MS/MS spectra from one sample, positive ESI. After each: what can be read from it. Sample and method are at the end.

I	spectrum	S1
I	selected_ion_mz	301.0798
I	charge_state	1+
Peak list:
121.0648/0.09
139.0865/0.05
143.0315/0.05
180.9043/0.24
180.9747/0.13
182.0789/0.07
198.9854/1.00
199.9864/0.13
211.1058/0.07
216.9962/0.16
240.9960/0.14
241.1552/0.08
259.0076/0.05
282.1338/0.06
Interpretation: No annotation. It comes off at 19 s.

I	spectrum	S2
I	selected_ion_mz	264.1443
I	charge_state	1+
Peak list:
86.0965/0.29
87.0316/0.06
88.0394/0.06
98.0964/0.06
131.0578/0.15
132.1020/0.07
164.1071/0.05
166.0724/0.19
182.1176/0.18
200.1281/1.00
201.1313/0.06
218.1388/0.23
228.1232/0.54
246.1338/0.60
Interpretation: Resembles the [M+H]+ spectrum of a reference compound (CC(C)CC(NC(C=O)C(O)C(O)C(O)CO)C(=O)O, m/z 294.1547); the precursor differs by -CH2O. Ion C11H22NO6+, neutral C11H21NO6. Treat the relationship as a lead only. It comes off at 23 s.
Peak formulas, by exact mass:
- m/z 246.1338 C11H20NO5+ (loss of H2O)
- m/z 228.1232 C11H18NO4+ (loss of 2 H2O)
- m/z 218.1388 C10H20NO4+ (loss of CH2O2)
- m/z 200.1281 C10H18NO3+ (loss of CH2O2 + H2O)
- m/z 182.1176 C10H16NO2+ (loss of CH6O4)
- m/z 164.1071 C10H14NO+
- m/z 132.1020 C6H14NO2+
- m/z 98.0964 C6H12N+
- m/z 88.0394 C3H6NO2+
- m/z 86.0965 C5H12N+

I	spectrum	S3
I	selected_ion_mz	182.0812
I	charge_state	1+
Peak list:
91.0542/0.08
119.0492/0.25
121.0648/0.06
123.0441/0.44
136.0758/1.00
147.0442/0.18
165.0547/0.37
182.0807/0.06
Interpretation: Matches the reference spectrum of Tyrosine. Formula C9H11NO3, ion [M+H]+, structure c1cc(CC(N)C(=O)O)ccc1O. It comes off at 22 s.
Peak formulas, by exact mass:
- m/z 182.0807 precursor
- m/z 165.0547 C9H9O3+ (loss of NH3)
- m/z 147.0442 C9H7O2+ (loss of H2O + NH3)
- m/z 136.0758 C8H10NO+ (loss of CH2O2)
- m/z 123.0441 C7H7O2+ (loss of C2H5NO)
- m/z 121.0648 C8H9O+ (loss of CH3NO2)
- m/z 119.0492 C8H7O+ (loss of CH5NO2)
- m/z 91.0542 C7H7+ (loss of C2H5NO3)

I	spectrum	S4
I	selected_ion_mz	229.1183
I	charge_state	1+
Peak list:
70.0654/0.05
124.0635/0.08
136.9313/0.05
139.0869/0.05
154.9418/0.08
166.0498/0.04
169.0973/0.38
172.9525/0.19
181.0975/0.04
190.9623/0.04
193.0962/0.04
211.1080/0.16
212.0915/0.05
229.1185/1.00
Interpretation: Composition C10H17N2O4+; not identified further. It comes off at 19 s.
Peak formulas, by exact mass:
- m/z 229.1185 precursor
- m/z 212.0915 C10H14NO4+ (loss of NH3)
- m/z 211.1080 C10H15N2O3+ (loss of H2O)
- m/z 181.0975 C9H13N2O2+ (loss of CH4O2)
- m/z 169.0973 C8H13N2O2+ (loss of C2H4O2)
- m/z 166.0498 C8H8NO3+ (loss of C2H9NO)
- m/z 139.0869 C7H11N2O+ (loss of C3H6O3)
- m/z 124.0635 C6H8N2O+•
- m/z 70.0654 C4H8N+

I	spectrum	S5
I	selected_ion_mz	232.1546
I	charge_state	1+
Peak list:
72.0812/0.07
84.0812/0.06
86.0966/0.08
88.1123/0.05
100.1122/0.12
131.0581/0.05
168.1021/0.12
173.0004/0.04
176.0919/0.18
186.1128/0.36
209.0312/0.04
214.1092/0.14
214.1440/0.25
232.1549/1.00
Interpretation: Composition C11H22NO4+; not identified further. It comes off at 27 s.
Peak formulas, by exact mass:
- m/z 232.1549 precursor
- m/z 214.1440 C11H20NO3+ (loss of H2O)
- m/z 186.1128 C9H16NO3+ (loss of C2H6O)
- m/z 176.0919 C7H14NO4+ (loss of C4H8)
- m/z 168.1021 C9H14NO2+ (loss of C2H8O2)
- m/z 100.1122 C6H14N+
- m/z 88.1123 C5H14N+
- m/z 86.0966 C5H12N+
- m/z 84.0812 C5H10N+
- m/z 72.0812 C4H10N+

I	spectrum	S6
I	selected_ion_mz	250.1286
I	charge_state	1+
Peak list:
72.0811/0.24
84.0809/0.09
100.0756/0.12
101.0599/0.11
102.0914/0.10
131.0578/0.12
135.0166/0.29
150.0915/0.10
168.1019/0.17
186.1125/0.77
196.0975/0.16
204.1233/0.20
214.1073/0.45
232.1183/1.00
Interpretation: Likely formula C10H19NO6 ([M+H]+, ion C10H20NO6+). It comes off at 22 s.
Structure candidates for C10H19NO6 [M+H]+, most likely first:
- CC(C)C(NCC1(O)OCC(O)C1O)C(=O)O (in silico) (0.12)
- CC(C)C(NCC(=O)C(O)C(O)CO)C(=O)O (0.08)
- other (0.80)
Peak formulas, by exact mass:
- m/z 232.1183 C10H18NO5+ (loss of H2O)
- m/z 214.1073 C10H16NO4+ (loss of 2 H2O)
- m/z 204.1233 C9H18NO4+ (loss of CH2O2)
- m/z 196.0975 C10H14NO3+ (loss of 3 H2O)
- m/z 186.1125 C9H16NO3+ (loss of CH2O2 + H2O)
- m/z 168.1019 C9H14NO2+ (loss of CH6O4)
- m/z 150.0915 C9H12NO+
- m/z 102.0914 C5H12NO+
- m/z 101.0599 C5H9O2+
- m/z 100.0756 C5H10NO+
- m/z 84.0809 C5H10N+
- m/z 72.0811 C4H10N+

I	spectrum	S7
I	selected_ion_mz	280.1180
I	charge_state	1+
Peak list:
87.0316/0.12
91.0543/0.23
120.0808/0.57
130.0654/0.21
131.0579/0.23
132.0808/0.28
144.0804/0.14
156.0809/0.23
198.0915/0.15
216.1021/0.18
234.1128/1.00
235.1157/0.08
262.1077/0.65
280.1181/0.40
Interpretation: Composition C14H18NO5+; not identified further. It comes off at 30 s.
Peak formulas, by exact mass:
- m/z 280.1181 precursor
- m/z 262.1077 C14H16NO4+ (loss of H2O)
- m/z 234.1128 C13H16NO3+ (loss of CH2O2)
- m/z 216.1021 C13H14NO2+ (loss of CH2O2 + H2O)
- m/z 198.0915 C13H12NO+ (loss of CH6O4)
- m/z 156.0809 C11H10N+
- m/z 144.0804 C10H10N+
- m/z 132.0808 C9H10N+
- m/z 130.0654 C9H8N+
- m/z 120.0808 C8H10N+
- m/z 91.0543 C7H7+

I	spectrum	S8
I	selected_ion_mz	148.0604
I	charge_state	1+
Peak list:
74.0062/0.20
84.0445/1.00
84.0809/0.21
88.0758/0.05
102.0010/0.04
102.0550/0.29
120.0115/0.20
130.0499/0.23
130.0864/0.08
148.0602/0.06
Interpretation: C5H9NO4, [M+H]+: glutamic acid or an isomer (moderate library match). NC(CCC(=O)O)C(=O)O. It comes off at 16 s.
Peak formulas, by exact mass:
- m/z 148.0602 precursor
- m/z 130.0499 C5H8NO3+ (loss of H2O)
- m/z 102.0550 C4H8NO2+ (loss of CH2O2)
- m/z 84.0445 C4H6NO+ (loss of CH2O2 + H2O)

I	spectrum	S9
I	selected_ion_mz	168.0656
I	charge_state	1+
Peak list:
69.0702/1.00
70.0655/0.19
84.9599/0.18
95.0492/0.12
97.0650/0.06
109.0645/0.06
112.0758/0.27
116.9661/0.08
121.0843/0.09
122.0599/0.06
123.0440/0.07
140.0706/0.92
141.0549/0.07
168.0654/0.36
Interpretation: Composition C8H10NO3+; not identified further. It comes off at 39 s.
Peak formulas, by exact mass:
- m/z 168.0654 precursor
- m/z 141.0549 C7H9O3+ (loss of HCN)
- m/z 140.0706 C7H10NO2+ (loss of CO)
- m/z 123.0440 C7H7O2+ (loss of CH3NO)
- m/z 122.0599 C7H8NO+ (loss of CH2O2)
- m/z 112.0758 C6H10NO+ (loss of C2O2)
- m/z 109.0645 C7H9O+ (loss of CHNO2)
- m/z 97.0650 C6H9O+ (loss of C2HNO2)
- m/z 95.0492 C6H7O+ (loss of C2H3NO2)
- m/z 70.0655 C4H8N+ (loss of C4H2O3)
- m/z 69.0702 C5H9+ (loss of C3HNO3)

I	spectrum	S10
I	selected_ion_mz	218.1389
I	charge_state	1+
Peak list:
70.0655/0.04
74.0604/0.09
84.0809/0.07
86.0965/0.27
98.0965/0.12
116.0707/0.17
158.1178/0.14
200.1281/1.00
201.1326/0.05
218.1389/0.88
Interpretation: Composition C10H20NO4+; not identified further. It comes off at 22 s.
Peak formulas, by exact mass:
- m/z 218.1389 precursor
- m/z 200.1281 C10H18NO3+ (loss of H2O)
- m/z 158.1178 C8H16NO2+ (loss of C2H4O2)
- m/z 116.0707 C5H10NO2+
- m/z 98.0965 C6H12N+
- m/z 86.0965 C5H12N+
- m/z 84.0809 C5H10N+
- m/z 74.0604 C3H8NO+
- m/z 70.0655 C4H8N+

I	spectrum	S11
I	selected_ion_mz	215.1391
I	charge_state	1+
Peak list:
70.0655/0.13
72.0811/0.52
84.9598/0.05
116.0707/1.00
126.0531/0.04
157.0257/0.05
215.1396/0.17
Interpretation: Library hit: Valylproline; C10H18N2O3; [M+H]+; CC(C)C(N)C(=O)N1CCCC1C(=O)O. It comes off at 26 s.
Peak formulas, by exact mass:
- m/z 215.1396 precursor
- m/z 116.0707 C5H10NO2+ from *N1CCCC1C(=O)O
- m/z 72.0811 C4H10N+ valine immonium
- m/z 70.0655 C4H8N+ pyrrolinium (proline/pyrrolidine immonium)

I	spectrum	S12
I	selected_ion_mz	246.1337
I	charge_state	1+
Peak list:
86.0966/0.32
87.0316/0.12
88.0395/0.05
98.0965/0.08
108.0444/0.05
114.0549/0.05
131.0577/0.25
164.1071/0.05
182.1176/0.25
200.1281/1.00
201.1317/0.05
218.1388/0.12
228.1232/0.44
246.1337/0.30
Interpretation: Composition C11H20NO5+; not identified further. Likely class: Carboxylic acids and derivatives. It comes off at 23 s.
Peak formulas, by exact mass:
- m/z 246.1337 precursor
- m/z 228.1232 C11H18NO4+ (loss of H2O)
- m/z 218.1388 C10H20NO4+ (loss of CO)
- m/z 200.1281 C10H18NO3+ (loss of CH2O2)
- m/z 182.1176 C10H16NO2+ (loss of CH2O2 + H2O)
- m/z 164.1071 C10H14NO+ (loss of CH6O4)
- m/z 114.0549 C5H8NO2+
- m/z 108.0444 C6H6NO+
- m/z 98.0965 C6H12N+
- m/z 88.0395 C3H6NO2+
- m/z 86.0966 C5H12N+

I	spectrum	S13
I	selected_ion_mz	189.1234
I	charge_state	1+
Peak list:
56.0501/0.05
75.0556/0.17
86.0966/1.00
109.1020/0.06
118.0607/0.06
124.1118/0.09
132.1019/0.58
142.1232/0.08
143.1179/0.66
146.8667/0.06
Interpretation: Likely formula C8H16N2O3 ([M+H]+, ion C8H17N2O3+). Likely class: Carboxylic acids and derivatives. It comes off at 32 s.
Structure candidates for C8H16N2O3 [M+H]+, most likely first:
- Gly-Ile, CCC(C)C(NC(=O)CN)C(=O)O (0.15)
- Gly-Leu, CC(C)CC(NC(=O)CN)C(=O)O (0.12)
- other (0.73)
Peak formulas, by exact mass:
- m/z 143.1179 C7H15N2O+ (loss of CH2O2)
- m/z 132.1019 C6H14NO2+ (loss of C2H3NO)
- m/z 86.0966 C5H12N+
- m/z 75.0556 C2H7N2O+
- m/z 56.0501 C3H6N+

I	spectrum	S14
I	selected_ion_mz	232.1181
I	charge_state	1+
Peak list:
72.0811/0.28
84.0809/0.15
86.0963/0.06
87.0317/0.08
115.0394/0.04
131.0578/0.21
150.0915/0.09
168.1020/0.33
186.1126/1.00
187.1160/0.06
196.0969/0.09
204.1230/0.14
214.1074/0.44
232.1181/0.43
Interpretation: Composition C10H18NO5+; not identified further. Likely class: Carboxylic acids and derivatives. It comes off at 21 s.
Peak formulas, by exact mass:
- m/z 232.1181 precursor
- m/z 214.1074 C10H16NO4+ (loss of H2O)
- m/z 204.1230 C9H18NO4+ (loss of CO)
- m/z 196.0969 C10H14NO3+ (loss of 2 H2O)
- m/z 186.1126 C9H16NO3+ (loss of CH2O2)
- m/z 168.1020 C9H14NO2+ (loss of CH2O2 + H2O)
- m/z 150.0915 C9H12NO+ (loss of CH6O4)
- m/z 115.0394 C5H7O3+
- m/z 86.0963 C5H12N+
- m/z 84.0809 C5H10N+
- m/z 72.0811 C4H10N+

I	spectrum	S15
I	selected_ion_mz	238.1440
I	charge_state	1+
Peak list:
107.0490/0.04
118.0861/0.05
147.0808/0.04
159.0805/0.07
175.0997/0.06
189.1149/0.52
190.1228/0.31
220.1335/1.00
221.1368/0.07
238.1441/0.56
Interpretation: Likely formula C13H19NO3 ([M+H]+, ion C13H20NO3+). It comes off at 26 s.
Peak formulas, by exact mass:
- m/z 238.1441 precursor
- m/z 220.1335 C13H18NO2+ (loss of H2O)
- m/z 190.1228 C12H16NO+ (loss of CH4O2)
- m/z 189.1149 C12H15NO+•
- m/z 159.0805 C11H11O+ (loss of C2H9NO2)
- m/z 147.0808 C10H11O+ (loss of C3H9NO2)
- m/z 118.0861 C5H12NO2+
- m/z 107.0490 C7H7O+

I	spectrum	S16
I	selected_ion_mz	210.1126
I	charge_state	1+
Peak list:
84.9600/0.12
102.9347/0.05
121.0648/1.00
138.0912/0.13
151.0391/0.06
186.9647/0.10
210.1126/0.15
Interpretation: Likely formula C11H15NO3 ([M+H]+, ion C11H16NO3+). It comes off at 68 s.
Peak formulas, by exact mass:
- m/z 210.1126 precursor
- m/z 151.0391 C8H7O3+ (loss of C3H9N)
- m/z 138.0912 C8H12NO+ (loss of C3H4O2)
- m/z 121.0648 C8H9O+ (loss of C3H7NO2)

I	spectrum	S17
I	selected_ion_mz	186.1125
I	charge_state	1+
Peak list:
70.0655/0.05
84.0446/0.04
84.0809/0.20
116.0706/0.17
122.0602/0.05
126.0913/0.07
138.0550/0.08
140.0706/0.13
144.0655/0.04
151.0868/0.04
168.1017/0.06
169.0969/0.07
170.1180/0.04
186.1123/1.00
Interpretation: Composition C9H16NO3+; not identified further. It comes off at 18 s.
Peak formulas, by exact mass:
- m/z 186.1123 precursor
- m/z 168.1017 C9H14NO2+ (loss of H2O)
- m/z 144.0655 C6H10NO3+ (loss of C3H6)
- m/z 140.0706 C7H10NO2+ (loss of C2H6O)
- m/z 138.0550 C7H8NO2+ (loss of C2H8O)
- m/z 126.0913 C7H12NO+ (loss of C2H4O2)
- m/z 122.0602 C7H8NO+ (loss of C2H8O2)
- m/z 116.0706 C5H10NO2+ (loss of C4H6O)
- m/z 84.0809 C5H10N+
- m/z 84.0446 C4H6NO+
- m/z 70.0655 C4H8N+

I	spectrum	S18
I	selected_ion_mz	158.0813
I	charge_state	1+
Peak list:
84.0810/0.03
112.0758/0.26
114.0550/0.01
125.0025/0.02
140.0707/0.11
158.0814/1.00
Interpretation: Likely formula C7H11NO3 ([M+H]+, ion C7H12NO3+). It comes off at 28 s.
Peak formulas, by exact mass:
- m/z 158.0814 precursor
- m/z 140.0707 C7H10NO2+ (loss of H2O)
- m/z 114.0550 C5H8NO2+ (loss of C2H4O)
- m/z 112.0758 C6H10NO+ (loss of CH2O2)
- m/z 84.0810 C5H10N+ (loss of C2H2O3)

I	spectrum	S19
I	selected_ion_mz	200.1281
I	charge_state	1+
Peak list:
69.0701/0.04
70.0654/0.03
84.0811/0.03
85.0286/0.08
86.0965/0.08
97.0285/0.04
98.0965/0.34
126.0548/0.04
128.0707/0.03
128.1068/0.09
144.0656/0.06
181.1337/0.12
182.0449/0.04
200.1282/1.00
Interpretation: Composition C10H18NO3+; not identified further. It comes off at 24 s.
Peak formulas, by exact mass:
- m/z 200.1282 precursor
- m/z 144.0656 C6H10NO3+ (loss of C4H8)
- m/z 128.1068 C7H14NO+ (loss of C3H4O2)
- m/z 128.0707 C6H10NO2+ (loss of C4H8O)
- m/z 126.0548 C6H8NO2+ (loss of C4H10O)
- m/z 98.0965 C6H12N+
- m/z 97.0285 C5H5O2+
- m/z 86.0965 C5H12N+
- m/z 85.0286 C4H5O2+
- m/z 84.0811 C5H10N+
- m/z 70.0654 C4H8N+
- m/z 69.0701 C5H9+

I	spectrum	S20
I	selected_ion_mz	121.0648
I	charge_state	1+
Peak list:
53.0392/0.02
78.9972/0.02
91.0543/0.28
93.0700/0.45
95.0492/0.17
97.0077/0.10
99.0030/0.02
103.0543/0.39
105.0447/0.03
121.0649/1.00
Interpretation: Composition C8H9O+; not identified further. It comes off at 25 s.
Peak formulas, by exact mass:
- m/z 121.0649 precursor
- m/z 103.0543 C8H7+ (loss of H2O)
- m/z 95.0492 C6H7O+ (loss of C2H2)
- m/z 93.0700 C7H9+ (loss of CO)
- m/z 91.0543 C7H7+ (loss of CH2O)
- m/z 53.0392 C4H5+ (loss of C4H4O)

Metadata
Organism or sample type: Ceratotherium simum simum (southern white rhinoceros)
Mass spectrometer: Q Exactive
Study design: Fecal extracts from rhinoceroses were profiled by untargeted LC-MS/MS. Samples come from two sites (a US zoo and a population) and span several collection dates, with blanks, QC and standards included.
This injection: method: C18 reverse phase, positive ESI, Q Exactive; extract: methanol-water (1:1); health: healthy; sex: female; material: feces
Title: SD Zoo - Rhino fecal samples 2019
